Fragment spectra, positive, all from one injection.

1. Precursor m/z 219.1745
> 219.1747[100.0] precursor
> 203.1434[17.1] C14H19O+ (CH4 lost)
> 82.9451[13.5]
> 121.1012[4.5] C9H13+ (C6H10O lost)
> 57.0703[3.2] C4H9+
> 211.0023[3.2]
> 54.0296[2.5]
> 62.0330[2.2]
ID: The ion is C15H23O+. Estimated probability 1.00. RT 6.5 min.
Ranked candidates for C15H24O2 [M+H-H2O]+: 30% 3,5-Di-tert-butyl-4-hydroxybenzyl alcohol, CC(C)(C)c1cc(CO)cc(C(C)(C)C)c1O; 70% not listed

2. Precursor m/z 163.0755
> 105.0336[100.0] C7H5O+ (C3H6O lost)
> 163.0754[21.2] precursor
> 113.9637[17.9]
> 131.9742[8.8]
> 72.9373[7.3]
> 140.0298[4.4]
> 90.9475[3.6]
ID: The ion is C10H11O2+. Estimated probability 0.92. RT 6.5 min.
Ranked candidates: 30% Benzoylacetone, CC(=O)CC(=O)c1ccccc1 as [M+H]+; 6% Allyl benzoate, C=CCOC(=O)c1ccccc1 as [M+H]+; 5% 2-hydroxypropyl benzoate, CC(O)COC(=O)c1ccccc1 as [M+H-H2O]+; 3% 3-hydroxypropyl benzoate, O=C(OCCCO)c1ccccc1 as [M+H-H2O]+; 56% not listed

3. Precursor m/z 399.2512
> 199.0729[100.0] C6H16O5P+
> 57.0704[77.1] C4H9+
> 101.0960[38.5] C6H13O+
> 83.0857[28.5] C6H11+
> 55.0548[28.1] C4H7+
> 299.1613[19.6] C12H28O6P+
> 143.0109[18.6] C2H8O5P+
> 64.9779[18.3]
> 194.9353[14.3]
> 59.0497[10.8] C3H7O+
> 98.9843[9.7] H4O4P+
> 262.9231[9.3]
> 277.2067[8.3]
> 92.0851[6.7]
> 247.0465[6.6]
> 138.9455[6.3]
ID: Tri(butoxyethyl)phosphate, CCCCOCCOP(=O)(OCCOCCCC)OCCOCCCC; C18H39O7P, [M+H]+. No standard was run. Estimated probability 0.95. RT 6.6 min.
Ranked candidates for C18H39O7P [M+H]+: 95% Tri(butoxyethyl)phosphate, CCCCOCCOP(=O)(OCCOCCCC)OCCOCCCC; 5% not listed

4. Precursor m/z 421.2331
> 421.2325[100.0] precursor
> 146.9819[47.1] C2H5NaO4P+
> 321.1447[32.7] C12H27NaO6P+
> 221.0542[9.7] C6H15NaO5P+
> 203.0446[7.3] C6H13NaO4P+
> 80.9479[6.3]
> 90.9770[5.2]
> 216.9237[4.8]
> 65.8825[3.4]
ID: C18H39NaO7P+; most likely C18H39O7P as [M+Na]+. No structure assigned. Estimated probability 0.99. RT 6.6 min.
Ranked candidates for C18H39O7P [M+Na]+: 17% Tri(butoxyethyl)phosphate, CCCCOCCOP(=O)(OCCOCCCC)OCCOCCCC; 83% not listed

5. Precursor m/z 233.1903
> 233.1904[100.0] precursor
> 133.0648[13.6] C9H9O+
> 217.1585[10.6] C15H21O+ (CH4 lost)
> 57.0705[9.0] C4H9+
> 91.0544[6.7] C7H7+
> 107.1087[4.4]
> 229.0523[4.3]
ID: The ion is C16H25O+. Estimated probability 0.95. RT 6.9 min.
Ranked candidates for C16H24O [M+H]+: 11% p-Octylacetophenone, CCCCCCCCc1ccc(C(C)=O)cc1; 5% 1-[4-(6-methylheptyl)phenyl]ethanone, CC(=O)c1ccc(CCCCCC(C)C)cc1; 4% 1-(3-octylphenyl)ethanone, CCCCCCCCc1cccc(C(C)=O)c1; 80% not listed

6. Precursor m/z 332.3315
> 332.3319[100.0] precursor
> 91.0542[52.6] C7H7+
> 240.2688[26.6] C16H34N+ (C7H8 lost)
> 58.0657[17.8] C3H8N+
> 205.0018[7.4]
> 50.0519[5.9]
> 54.8950[5.4]
> 56.9375[5.3]
ID: [M]+ of C23H42N: Benzyl-dimethyl-tetradecylammonium, CCCCCCCCCCCCCC[N+](C)(C)Cc1ccccc1, or an isomer much like it. Estimated probability 0.94. RT 7.1 min.
Ranked candidates for C23H42N [M]+: 94% Benzyl-dimethyl-tetradecylammonium, CCCCCCCCCCCCCC[N+](C)(C)Cc1ccccc1; 6% not listed

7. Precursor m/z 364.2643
> 86.0602[100.0] C4H8NO+
> 364.2634[38.7] precursor
> 119.0856[25.9] C9H11+
> 159.1168[20.7] C12H15+
> 173.1321[17.5] C13H17+
> 90.9768[10.1]
> 98.0598[6.1] C5H8NO+
> 176.9989[5.3]
> 69.0340[5.2] C4H5O+
> 82.9074[4.9]
> 171.0379[4.9]
> 96.8652[4.7]
> 62.0508[4.3]
ID: The ion is C25H34NO+. Estimated probability 0.96. RT 7.3 min.

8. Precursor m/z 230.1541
> 145.1012[100.0] C11H13+ (C4H7NO lost)
> 86.0602[55.4] C4H8NO+
> 119.0855[18.5] C9H11+
> 117.0699[12.0] C9H9+
> 98.0601[5.5] C5H8NO+
ID: The ion is C15H20NO+. Estimated probability 0.99. RT 7.4 min.

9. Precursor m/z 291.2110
> 159.1171[100.0] C12H15+
> 119.0858[14.6] C9H11+
> 131.0857[14.0] C10H11+
> 248.7504[3.9]
ID: The ion is C22H27+. Estimated probability 0.96. RT 7.4 min.

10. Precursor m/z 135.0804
> 107.0491[100.0] C7H7O+ (C2H4 lost)
> 95.0491[46.3] C6H7O+ (C3H4 lost)
> 135.0806[42.7] precursor
> 107.0854[9.9] C8H11+ (CO lost)
> 79.0542[4.5] C6H7+ (C3H4O lost)
> 53.0390[4.3] C4H5+ (C5H6O lost)
> 91.0545[3.2]
ID: The ion is C9H11O+. Likely class: Phenol ethers. Estimated probability 1.00. RT 7.4 min.

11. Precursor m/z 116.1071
> 74.0967[100.0] C4H12N+ (C2H2O lost)
> 116.1069[78.7] precursor
> 74.9378[23.9]
> 92.9480[12.5]
> 74.0603[11.1] C3H8NO+ (C3H6 lost)
> 70.0653[7.9] C4H8N+ (C2H6O lost)
> 88.0758[5.4] C4H10NO+ (C2H4 lost)
ID: The ion is C6H14NO+. Estimated probability 1.00. RT 7.8 min.

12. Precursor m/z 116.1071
> 74.0968[100.0] C4H12N+ (C2H2O lost)
> 116.1071[95.8] precursor
> 74.0604[16.0] C3H8NO+ (C3H6 lost)
> 74.9378[15.7]
> 92.9480[11.2]
> 70.0654[7.2] C4H8N+ (C2H6O lost)
ID: The ion is C6H14NO+. Estimated probability 1.00. RT 8.2 min.

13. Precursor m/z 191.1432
> 191.1432[100.0] precursor
> 173.1325[68.8] C13H17+ (H2O lost)
> 107.0858[28.6] C8H11+ (C5H8O lost)
> 131.0854[22.2] C10H11+ (C3H8O lost)
> 147.1167[21.3] C11H15+ (C2H4O lost)
> 93.0700[20.4] C7H9+ (C6H10O lost)
> 81.0700[18.6] C6H9+
> 132.9875[17.5]
> 95.0857[13.4] C7H11+ (C6H8O lost)
> 91.0539[8.9] C7H7+
> 105.0703[7.7] C8H9+ (C5H10O lost)
> 145.1013[5.9] C11H13+ (C2H6O lost)
> 180.9375[5.6]
> 79.0543[5.5] C6H7+
> 133.1011[5.0] C10H13+ (C3H6O lost)
> 121.1015[4.9] C9H13+ (C4H6O lost)
> 161.0663[4.6]
ID: The ion is C13H19O+. Estimated probability 1.00. RT 8.2 min.

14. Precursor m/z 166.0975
> 124.0870[100.0] C6H10N3+ (C2H2O lost)
> 166.0981[27.8] precursor
> 115.9643[13.0]
> 125.0708[11.1] C6H9N2O+ (C2H3N lost)
> 133.9744[8.7]
> 84.0446[4.0]
ID: C8H12N3O+; most likely C8H11N3O as [M+H]+. No structure assigned. Estimated probability 0.94. RT 8.5 min.
Ranked candidates for C8H11N3O [M+H]+: 7% CC(=O)Nc1ccc(C)c(N)n1 (in silico); 4% CC(=O)Nc1cc(C)cc(N)n1 (in silico); 3% CC(=O)Nc1nc(N)ccc1C (in silico); 86% not listed

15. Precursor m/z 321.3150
> 321.3149[100.0] precursor
> 69.0701[65.8] C5H9+
> 97.1011[62.8] C7H13+
> 95.0855[56.2] C7H11+
> 83.0857[53.0] C6H11+
> 81.0700[46.7] C6H9+
> 109.1012[37.1] C8H13+
> 303.3049[34.5] C22H39+ (H2O lost)
> 55.0547[31.9] C4H7+
> 184.8891[29.1]
> 67.0546[26.5] C5H7+
> 111.1166[25.6] C8H15+
> 57.0703[24.8] C4H9+
> 123.1168[22.4] C9H15+
> 135.1167[20.0] C10H15+
> 121.1009[17.8] C9H13+
> 93.0700[16.5] C7H9+
> 71.0857[16.1] C5H11+
> 85.1014[12.4] C6H13+
> 149.1324[12.1] C11H17+
> 137.1324[7.4] C10H17+
> 107.0856[6.3] C8H11+
> 163.1480[6.2] C12H19+
> 185.8885[5.3]
> 125.1328[5.0] C9H17+
> 111.0803[4.9] C7H11O+
> 99.0802[4.6] C6H11O+
> 71.0492[4.2] C4H7O+
> 157.0119[4.1]
> 300.8283[4.0]
> 129.8864[3.7]
> 85.0649[3.6] C5H9O+
> 62.0687[3.6]
ID: The ion is C22H41O+. Estimated probability 1.00. RT 9.2 min.

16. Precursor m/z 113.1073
> 58.0656[100.0] C3H8N+ (C3H5N lost)
> 113.1074[90.8] precursor
> 69.0451[48.2] C3H5N2+ (C3H8 lost)
> 85.0762[15.3] C4H9N2+ (C2H4 lost)
> 72.0811[7.6] C4H10N+ (C2H3N lost)
> 83.0606[5.9] C4H7N2+ (C2H6 lost)
> 95.0606[4.6]
ID: C6H13N2+; most likely C6H12N2 as [M+H]+. No structure assigned. Likely class: Organonitrogen compounds. Estimated probability 0.81. RT 11.7 min.
Ranked candidates for C6H13N2 [M]+: 15% cyanomethyl-ethyl-dimethylazanium, CC[N+](C)(C)CC#N; 85% not listed

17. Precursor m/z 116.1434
> 116.1434[100.0] precursor
> 74.0967[70.1] C4H12N+ (C3H6 lost)
> 100.0758[3.0]
> 74.0602[2.3]
ID: C7H18N+; most likely C7H17N as [M+H]+. No structure assigned. Estimated probability 0.96. RT 11.8 min.

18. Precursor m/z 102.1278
> 102.1278[100.0] precursor
> 74.0967[13.1] C4H12N+ (C2H4 lost)
> 60.0812[13.0] C3H10N+ (C3H6 lost)
> 58.0656[4.3] C3H8N+ (C3H8 lost)
> 57.0704[2.1] C4H9+ (C2H7N lost)
> 72.0811[1.8] C4H10N+ (C2H6 lost)
> 59.0609[0.9]
ID: The ion is C6H16N+. Estimated probability 1.00. RT 11.8 min.

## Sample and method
MS platform: Q Exactive
Method: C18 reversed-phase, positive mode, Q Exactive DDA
Run type: blank
Study: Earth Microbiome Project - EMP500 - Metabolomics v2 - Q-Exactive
